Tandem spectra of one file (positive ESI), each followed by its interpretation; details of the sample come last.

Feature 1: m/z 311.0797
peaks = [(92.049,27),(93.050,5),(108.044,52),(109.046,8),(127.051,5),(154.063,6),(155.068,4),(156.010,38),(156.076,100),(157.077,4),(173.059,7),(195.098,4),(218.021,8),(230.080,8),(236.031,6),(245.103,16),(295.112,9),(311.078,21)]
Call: C12H14N4O4S, [M+H]+: Sulfadimethoxine or an isomer (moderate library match). COc1cc(NS(=O)(=O)c2ccc(N)cc2)nc(OC)n1 The spectrum does not separate it from Sulfadoxine (COc1ncnc(NS(=O)(=O)c2ccc(N)cc2)c1OC). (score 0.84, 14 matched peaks). Retention time: 202 s.
Peak formulas, by exact mass: 92.049 = C6H6N+; 108.044 = C6H6NO+; 156.010 = C4H4N4OS+•; 156.076 = C6H10N3O2+; 245.103 = C12H13N4O2+ (loss of H2O2S); 311.078 = precursor

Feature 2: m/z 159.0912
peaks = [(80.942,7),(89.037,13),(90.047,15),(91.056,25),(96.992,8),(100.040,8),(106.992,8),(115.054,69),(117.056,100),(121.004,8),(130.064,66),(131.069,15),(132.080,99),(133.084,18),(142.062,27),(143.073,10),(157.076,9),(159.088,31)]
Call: Likely formula C10H10N2 ([M+H]+, ion C10H11N2+). Confidence 0.92. Retention time: 117 s.
Peak formulas, by exact mass: 90.047 = C7H6+•; 115.054 = C9H7+ (loss of CH4N2); 117.056 = C8H7N+•; 130.064 = C9H8N+ (loss of CH3N); 132.080 = C9H10N+ (loss of HCN)
Chance of each structure for C10H10N2 [M+H]+: 1,2,3,4-tetrahydropyrrolo[2,3-b]indole, c1ccc2c3c([nH]c2c1)NCC3 (0.39); 3-(aziridin-2-yl)-1H-indole, c1ccc2c(C3CN3)c[nH]c2c1 (0.10); 2-(1H-indol-3-yl)ethanimine, N=CCc1c[nH]c2ccccc12 (0.06); something else (0.45)

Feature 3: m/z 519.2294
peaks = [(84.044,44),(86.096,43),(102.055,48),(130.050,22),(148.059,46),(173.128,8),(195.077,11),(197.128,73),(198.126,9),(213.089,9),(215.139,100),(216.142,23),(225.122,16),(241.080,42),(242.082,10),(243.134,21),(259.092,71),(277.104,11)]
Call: Likely formula C21H34N4O11 ([M+H]+, ion C21H35N4O11+). Confidence 0.98. Retention time: 110 s.
Peak formulas, by exact mass: 84.044 = C4H6NO+; 86.096 = C5H12N+; 102.055 = C4H8NO2+; 130.050 = C5H8NO3+; 173.128 = C8H17N2O2+; 195.077 = C9H11N2O3+; 197.128 = C10H17N2O2+; 215.139 = C10H19N2O3+; 243.134 = C11H19N2O4+; 259.092 = C10H15N2O6+; 277.104 = C10H17N2O7+
Chance of each structure for C21H34N4O11 [M+H]+: CC(C)CC(NC(=O)C(N)CCC(=O)O)C(=O)NC(CCC(=O)O)C(=O)NC(CCC(=O)O)C(=O)O (in silico) (0.15); something else (0.85)

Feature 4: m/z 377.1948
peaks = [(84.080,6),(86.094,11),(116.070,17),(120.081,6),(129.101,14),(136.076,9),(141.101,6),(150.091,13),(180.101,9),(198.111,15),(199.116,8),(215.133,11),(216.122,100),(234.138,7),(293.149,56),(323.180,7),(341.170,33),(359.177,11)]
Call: Likely formula C16H28N2O8 ([M+H]+, ion C16H29N2O8+). Likely class: Carboxylic acids and derivatives. Confidence 0.92. Retention time: 99 s.
Peak formulas, by exact mass: 84.080 = C5H10N+; 116.070 = C5H10NO2+; 120.081 = C8H10N+; 136.076 = C8H10NO+; 150.091 = C9H12NO+; 180.101 = C10H14NO2+; 198.111 = C10H16NO3+; 216.122 = C10H18NO4+; 293.149 = C15H21N2O4+ (loss of CH8O4); 323.180 = C13H27N2O7+ (loss of C3H2O); 341.170 = C16H25N2O6+ (loss of 2 H2O)

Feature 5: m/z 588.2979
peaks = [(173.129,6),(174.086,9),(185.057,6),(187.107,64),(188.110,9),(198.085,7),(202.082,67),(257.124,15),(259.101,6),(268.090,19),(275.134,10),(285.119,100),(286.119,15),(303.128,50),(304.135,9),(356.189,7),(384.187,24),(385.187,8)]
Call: Likely formula C24H41N7O10 ([M+H]+, ion C24H42N7O10+). Confidence 0.95. Retention time: 128 s.
Peak formulas, by exact mass: 173.129 = C8H17N2O2+; 202.082 = C7H12N3O4+; 259.101 = C8H19O9+; 275.134 = C10H19N4O5+; 303.128 = C10H23O10+; 356.189 = C10H26N7O7+; 385.187 = C19H29O8+

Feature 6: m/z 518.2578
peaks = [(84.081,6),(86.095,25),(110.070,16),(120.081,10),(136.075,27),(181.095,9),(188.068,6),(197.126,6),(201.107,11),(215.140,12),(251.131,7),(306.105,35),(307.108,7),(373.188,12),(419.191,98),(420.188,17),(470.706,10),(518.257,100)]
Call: Likely formula C23H37N5O7 ([M+Na]+, ion C23H37N5NaO7+). Confidence 0.94. Retention time: 163 s.
Peak formulas, by exact mass: 84.081 = C5H10N+; 120.081 = C8H10N+; 136.075 = C8H10NO+; 181.095 = C7H14N2NaO2+; 197.126 = C8H18N2NaO2+; 518.257 = precursor

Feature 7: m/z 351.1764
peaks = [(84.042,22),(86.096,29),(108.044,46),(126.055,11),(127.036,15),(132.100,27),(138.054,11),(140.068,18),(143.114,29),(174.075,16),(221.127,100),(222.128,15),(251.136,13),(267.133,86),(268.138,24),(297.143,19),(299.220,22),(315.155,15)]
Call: Likely formula C14H26N2O8 ([M+H]+, ion C14H27N2O8+). Likely class: Carboxylic acids and derivatives. Confidence 0.93. Retention time: 80 s.
Peak formulas, by exact mass: 86.096 = C5H12N+; 108.044 = C6H6NO+; 126.055 = C6H8NO2+; 138.054 = C7H8NO2+; 267.133 = C13H19N2O4+ (loss of CH8O4); 297.143 = C14H21N2O5+ (loss of 3 H2O); 315.155 = C14H23N2O6+ (loss of 2 H2O)
Chance of each structure for C14H26N2O8 [M+H]+: CC(C)CC(NC(=O)CNCC(=O)C(O)C(O)C(O)CO)C(=O)O (in silico) (0.08); CCC(C)C(NC(=O)CNCC(=O)C(O)C(O)C(O)CO)C(=O)O (in silico) (0.06); something else (0.86)

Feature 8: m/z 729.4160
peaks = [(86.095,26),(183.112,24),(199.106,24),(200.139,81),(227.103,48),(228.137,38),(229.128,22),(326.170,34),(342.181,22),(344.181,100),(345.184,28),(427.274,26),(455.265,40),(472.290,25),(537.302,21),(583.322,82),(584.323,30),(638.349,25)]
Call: No annotation. Retention time: 220 s.

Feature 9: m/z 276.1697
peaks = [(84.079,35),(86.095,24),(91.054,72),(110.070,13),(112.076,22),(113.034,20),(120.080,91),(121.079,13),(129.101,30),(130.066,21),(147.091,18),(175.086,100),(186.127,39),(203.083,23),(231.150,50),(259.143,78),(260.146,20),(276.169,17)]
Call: The ion is C15H22N3O2+. Confidence 1.00. Retention time: 87 s.
Peak formulas, by exact mass: 91.054 = C7H7+; 112.076 = C6H10NO+; 113.034 = C4H5N2O2+; 120.080 = C8H10N+; 130.066 = C9H8N+; 147.091 = C9H11N2+; 175.086 = C10H11N2O+; 186.127 = C13H16N+ (loss of C2H6N2O2); 231.150 = C14H19N2O+ (loss of CH3NO); 259.143 = C15H19N2O2+ (loss of NH3); 276.169 = precursor
Chance of each structure for C15H21N3O2 [M+H]+: 3-(4-aminobutyl)-6-benzylpiperazine-2,5-dione, NCCCCC1NC(=O)C(Cc2ccccc2)NC1=O (0.41); something else (0.59)

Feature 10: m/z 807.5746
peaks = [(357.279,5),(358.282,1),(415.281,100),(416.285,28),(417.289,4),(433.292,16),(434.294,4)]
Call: The ion is C48H80NaO8+. Likely class: Steroids and steroid derivatives. Confidence 0.97. Retention time: 353 s.
Peak formulas, by exact mass: 357.279 = C24H37O2+; 415.281 = C24H40NaO4+

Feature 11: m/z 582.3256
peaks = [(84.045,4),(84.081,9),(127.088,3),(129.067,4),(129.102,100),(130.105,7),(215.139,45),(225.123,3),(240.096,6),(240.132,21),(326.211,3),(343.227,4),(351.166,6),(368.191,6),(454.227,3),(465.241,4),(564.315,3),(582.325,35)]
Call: Likely formula C26H43N7O8 ([M+H]+, ion C26H44N7O8+). Confidence 0.96. Retention time: 114 s.
Peak formulas, by exact mass: 84.081 = C5H10N+; 129.067 = C5H9N2O2+; 129.102 = C6H13N2O+; 215.139 = C10H19N2O3+; 351.166 = C16H23N4O5+; 368.191 = C16H26N5O5+; 582.325 = precursor

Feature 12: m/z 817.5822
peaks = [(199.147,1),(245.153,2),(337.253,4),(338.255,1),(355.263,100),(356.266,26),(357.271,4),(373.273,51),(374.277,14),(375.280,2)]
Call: The ion is C48H81O10+. Confidence 1.00. Retention time: 290 s.
Peak formulas, by exact mass: 337.253 = C24H33O+; 355.263 = C24H35O2+; 373.273 = C24H37O3+
Chance of each structure for C24H40O5 [2M+H]+: cholic acid, CC(CCC(=O)O)C1CCC2C3C(O)CC4CC(O)CCC4(C)C3CC(O)C12C (0.30); something else (0.70)

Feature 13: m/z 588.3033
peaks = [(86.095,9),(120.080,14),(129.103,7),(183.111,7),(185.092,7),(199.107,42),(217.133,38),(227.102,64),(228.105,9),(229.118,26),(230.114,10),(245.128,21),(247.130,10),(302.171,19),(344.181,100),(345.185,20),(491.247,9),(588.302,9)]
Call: Likely formula C29H41N5O8 ([M+H]+, ion C29H42N5O8+). Likely class: Polypeptides. Confidence 0.97. Retention time: 160 s.
Peak formulas, by exact mass: 120.080 = C8H10N+; 129.103 = C6H13N2O+; 185.092 = C8H13N2O3+; 199.107 = C9H15N2O3+; 217.133 = C13H17N2O+; 227.102 = C10H15N2O4+; 229.118 = C10H17N2O4+; 230.114 = C9H16N3O4+; 245.128 = C14H17N2O2+; 247.130 = C10H19N2O5+; 302.171 = C13H24N3O5+; 344.181 = C15H26N3O6+; 588.302 = precursor
Chance of each structure for C29H41N5O8 [M+H]+: CC(C)C(NC(=O)C(CCC(=O)O)NC(=O)C1CCCN1C(=O)C(Cc1ccccc1)NC(=O)C1CCCN1)C(=O)O (in silico) (0.18); CC(C)C(NC(=O)C(CCC(=O)O)NC(=O)C1CCCN1C(=O)C1CCCN1C(=O)C(N)Cc1ccccc1)C(=O)O (in silico) (0.03); something else (0.79)

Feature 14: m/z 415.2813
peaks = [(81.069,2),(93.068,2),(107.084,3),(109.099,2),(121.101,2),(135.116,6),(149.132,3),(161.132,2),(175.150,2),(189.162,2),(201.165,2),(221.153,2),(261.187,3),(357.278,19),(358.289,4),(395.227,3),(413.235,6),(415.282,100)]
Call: The ion is C24H40NaO4+. May be an in-source fragment. Confidence 1.00. Retention time: 355 s.
Peak formulas, by exact mass: 121.101 = C9H13+; 135.116 = C10H15+; 149.132 = C11H17+; 161.132 = C12H17+; 221.153 = C14H21O2+; 415.282 = precursor

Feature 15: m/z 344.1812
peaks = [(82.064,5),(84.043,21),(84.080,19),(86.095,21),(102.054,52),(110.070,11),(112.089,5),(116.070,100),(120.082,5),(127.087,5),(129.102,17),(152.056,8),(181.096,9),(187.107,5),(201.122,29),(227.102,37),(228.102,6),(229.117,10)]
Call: Likely formula C15H25N3O6 ([M+H]+, ion C15H26N3O6+). Confidence 0.98. Retention time: 76 s.
Peak formulas, by exact mass: 84.080 = C5H10N+; 102.054 = C4H8NO2+; 116.070 = C5H10NO2+; 127.087 = C6H11N2O+; 129.102 = C6H13N2O+; 152.056 = C4H10NO5+; 187.107 = C8H15N2O3+; 227.102 = C10H15N2O4+; 228.102 = C14H14NO2+; 229.117 = C10H17N2O4+
Chance of each structure for C15H25N3O6 [M+H]+: Glu-Val-Pro, CC(C)C(NC(=O)C(N)CCC(=O)O)C(=O)N1CCCC1C(=O)O (0.47); Val-Glu-Pro, CC(C)C(N)C(=O)NC(CCC(=O)O)C(=O)N1CCCC1C(=O)O (0.03); something else (0.50)

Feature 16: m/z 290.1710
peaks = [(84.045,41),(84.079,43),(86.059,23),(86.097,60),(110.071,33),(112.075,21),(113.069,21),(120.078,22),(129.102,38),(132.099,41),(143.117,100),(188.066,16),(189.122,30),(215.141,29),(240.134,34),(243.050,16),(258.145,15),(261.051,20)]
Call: The ion is C12H24N3O5+. Confidence 0.93. Retention time: 122 s.
Peak formulas, by exact mass: 84.045 = C4H6NO+; 86.097 = C5H12N+; 110.071 = C5H8N3+; 112.075 = C6H10NO+; 129.102 = C6H13N2O+; 143.117 = C7H15N2O+; 188.066 = C6H10N3O4+; 240.134 = C11H18N3O3+ (loss of CH6O2); 258.145 = C11H20N3O4+ (loss of CH4O)
Chance of each structure for C12H23N3O5 [M+H]+: Thr-Gly-Leu, CC(C)CC(NC(=O)CNC(=O)C(N)C(C)O)C(=O)O (0.16); Thr-Gly-Ile, CCC(C)C(NC(=O)CNC(=O)C(N)C(C)O)C(=O)O (0.08); Gly-Thr-Leu, CC(C)CC(NC(=O)C(NC(=O)CN)C(C)O)C(=O)O (0.04); something else (0.72)

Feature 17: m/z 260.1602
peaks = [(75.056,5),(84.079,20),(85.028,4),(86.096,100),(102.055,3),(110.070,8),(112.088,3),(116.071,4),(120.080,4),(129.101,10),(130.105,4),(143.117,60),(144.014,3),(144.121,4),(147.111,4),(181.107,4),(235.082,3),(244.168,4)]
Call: Likely formula C11H21N3O4 ([M+H]+, ion C11H22N3O4+). Likely class: Carboxylic acids and derivatives. Confidence 0.95. Retention time: 74 s.
Peak formulas, by exact mass: 75.056 = C2H7N2O+; 85.028 = C4H5O2+; 86.096 = C5H12N+; 120.080 = C8H10N+; 143.117 = C7H15N2O+
Chance of each structure for C11H21N3O4 [M+H]+: Gly-Ile-Ala, CCC(C)C(NC(=O)CN)C(=O)NC(C)C(=O)O (0.09); Gly-Ala-Ile, CCC(C)C(NC(=O)C(C)NC(=O)CN)C(=O)O (0.06); Ala-Gly-Ile, CCC(C)C(NC(=O)CNC(=O)C(C)N)C(=O)O (0.04); Gly-Leu-Ala, CC(C)CC(NC(=O)CN)C(=O)NC(C)C(=O)O (0.03); something else (0.78)

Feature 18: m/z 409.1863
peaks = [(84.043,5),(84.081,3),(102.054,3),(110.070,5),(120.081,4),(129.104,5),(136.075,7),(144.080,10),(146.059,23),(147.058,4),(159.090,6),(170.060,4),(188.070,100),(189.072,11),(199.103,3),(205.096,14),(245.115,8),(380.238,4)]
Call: The ion is C22H25N4O4+. Confidence 0.99. Retention time: 118 s.
Peak formulas, by exact mass: 136.075 = C8H10NO+; 146.059 = C9H8NO+; 170.060 = C11H8NO+; 188.070 = C11H10NO2+; 205.096 = C11H13N2O2+
Chance of each structure for C11H12N2O2 [2M+H]+: Tryptophan, NC(Cc1c[nH]c2ccccc12)C(=O)O (0.30); something else (0.70)

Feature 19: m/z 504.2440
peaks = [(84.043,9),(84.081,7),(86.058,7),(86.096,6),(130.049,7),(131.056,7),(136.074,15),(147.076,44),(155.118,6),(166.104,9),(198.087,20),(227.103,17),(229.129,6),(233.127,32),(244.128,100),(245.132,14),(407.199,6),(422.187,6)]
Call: Likely formula C24H33N5O7 ([M+H]+, ion C24H34N5O7+). Confidence 0.92. Retention time: 112 s.
Peak formulas, by exact mass: 84.081 = C5H10N+; 86.096 = C5H12N+; 147.076 = C5H11N2O3+; 155.118 = C8H15N2O+; 198.087 = C8H12N3O3+; 227.103 = C10H15N2O4+; 229.129 = C9H17N4O3+; 244.128 = C10H18N3O4+
Chance of each structure for C24H33N5O7 [M+H]+: NC(=O)CCC(NC(=O)C1CCCN1C(=O)C(Cc1ccc(O)cc1)NC(=O)C1CCCN1)C(=O)O (in silico) (0.21); something else (0.79)

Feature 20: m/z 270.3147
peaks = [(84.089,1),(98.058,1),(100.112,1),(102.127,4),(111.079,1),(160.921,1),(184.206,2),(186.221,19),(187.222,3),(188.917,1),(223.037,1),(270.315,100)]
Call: The ion is C18H40N+. Confidence 1.00. Retention time: 326 s.
Peak formulas, by exact mass: 100.112 = C6H14N+; 102.127 = C6H16N+; 184.206 = C12H26N+ (loss of C6H14); 186.221 = C12H28N+ (loss of C6H12); 270.315 = precursor

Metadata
Sample origin: Cutibacterium acnes
Acquired on: maXis
Time: 72 h anaerobic incubation
Strain: Propionibacterium acnes HL059PA1
Method: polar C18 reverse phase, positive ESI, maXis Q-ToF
Material: bacterial culture
Extract: methanol
Medium: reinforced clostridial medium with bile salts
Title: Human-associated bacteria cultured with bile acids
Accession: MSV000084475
